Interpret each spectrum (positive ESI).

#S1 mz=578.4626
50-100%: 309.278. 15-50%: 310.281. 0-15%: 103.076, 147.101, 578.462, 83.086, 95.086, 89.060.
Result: C31H64NO8+; most likely C31H60O8 as [M+NH4]+. No structure assigned. Likely class: Fatty Acyls. Confidence 0.99. RT 530 s.
Possible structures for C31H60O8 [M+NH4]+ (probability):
- 17% CCCCCCCCC=CCCCCCCCC(=O)OCCOCCOCCOCCOCCOCCOC (in silico)
- 83% something else

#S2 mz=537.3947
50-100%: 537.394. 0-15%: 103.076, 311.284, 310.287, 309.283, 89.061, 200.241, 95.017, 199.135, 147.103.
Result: No confident match or formula. RT 537 s.

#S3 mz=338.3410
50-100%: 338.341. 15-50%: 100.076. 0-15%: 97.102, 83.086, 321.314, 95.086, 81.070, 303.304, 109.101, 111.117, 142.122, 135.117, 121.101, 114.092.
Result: Peaks explained: 321.314 C22H41O+, 100.076 C5H10NO+, 97.102 C7H13+, 83.086 C6H11+. C22H44NO+; most likely C22H43NO as [M+H]+. No structure assigned. Likely class: Fatty Acyls. Confidence 0.95. RT 554 s.

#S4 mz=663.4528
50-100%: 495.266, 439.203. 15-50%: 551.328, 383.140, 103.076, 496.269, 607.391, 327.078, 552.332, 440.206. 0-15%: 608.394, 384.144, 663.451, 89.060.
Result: [M+H]+ of Tris(2,4-di-tert-butylphenyl)phosphate (C42H63O4P); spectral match. CC(C)(C)c1ccc(OP(=O)(Oc2ccc(C(C)(C)C)cc2C(C)(C)C)Oc2ccc(C(C)(C)C)cc2C(C)(C)C)c(C(C)(C)C)c1 A positional isomer or stereoisomer could give the same spectrum. Belongs to Organic acids and derivatives / Organic phosphoric acids and derivatives. RT 573 s.

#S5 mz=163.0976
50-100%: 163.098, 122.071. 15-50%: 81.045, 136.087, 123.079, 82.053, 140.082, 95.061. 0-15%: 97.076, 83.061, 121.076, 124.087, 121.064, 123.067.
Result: Fragment formulas: 122.071 C6H8N3+, 81.045 C4H5N2+. Ion formula C8H11N4+; adduct and structure open. Confidence 1.00. RT 598 s.

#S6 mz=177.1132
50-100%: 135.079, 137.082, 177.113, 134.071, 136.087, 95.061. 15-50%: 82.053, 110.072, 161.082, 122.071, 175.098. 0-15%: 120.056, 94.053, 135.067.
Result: Ion formula C9H13N4+; adduct and structure open. Confidence 0.99. RT 627 s.

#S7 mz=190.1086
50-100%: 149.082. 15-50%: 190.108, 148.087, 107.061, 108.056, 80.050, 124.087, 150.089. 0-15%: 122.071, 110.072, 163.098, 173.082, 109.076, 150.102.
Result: Peaks explained: 149.082 C7H9N4+, 148.087 C8H10N3+, 108.056 C5H6N3+, 107.061 C6H7N2+. Ion formula C9H12N5+; adduct and structure open. Confidence 0.97. RT 628 s.

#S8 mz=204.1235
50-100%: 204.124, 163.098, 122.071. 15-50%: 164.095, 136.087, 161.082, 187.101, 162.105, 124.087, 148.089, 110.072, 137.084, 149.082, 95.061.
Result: Assigned ions: 163.098 C8H11N4+, 136.087 C7H10N3+, 122.071 C6H8N3+. Ion formula C10H14N5+; adduct and structure open. Confidence 1.00. RT 646 s.

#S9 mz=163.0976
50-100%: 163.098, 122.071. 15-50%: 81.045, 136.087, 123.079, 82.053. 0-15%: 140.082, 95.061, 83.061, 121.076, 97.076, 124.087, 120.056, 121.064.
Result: Ion formula C8H11N4+; adduct and structure open. Confidence 1.00. Co-elutes with S8, which gives this ion as a fragment: possibly formed in the source. RT 646 s.

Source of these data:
Sample origin: Homo sapiens
Acquired on: Q Exactive
Study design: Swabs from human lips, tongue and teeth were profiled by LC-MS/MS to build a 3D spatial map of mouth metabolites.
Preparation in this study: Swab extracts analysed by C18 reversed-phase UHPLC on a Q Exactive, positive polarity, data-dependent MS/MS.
Material: mouth swab
Method: C18 RP-UHPLC, Q Exactive, positive mode
Project: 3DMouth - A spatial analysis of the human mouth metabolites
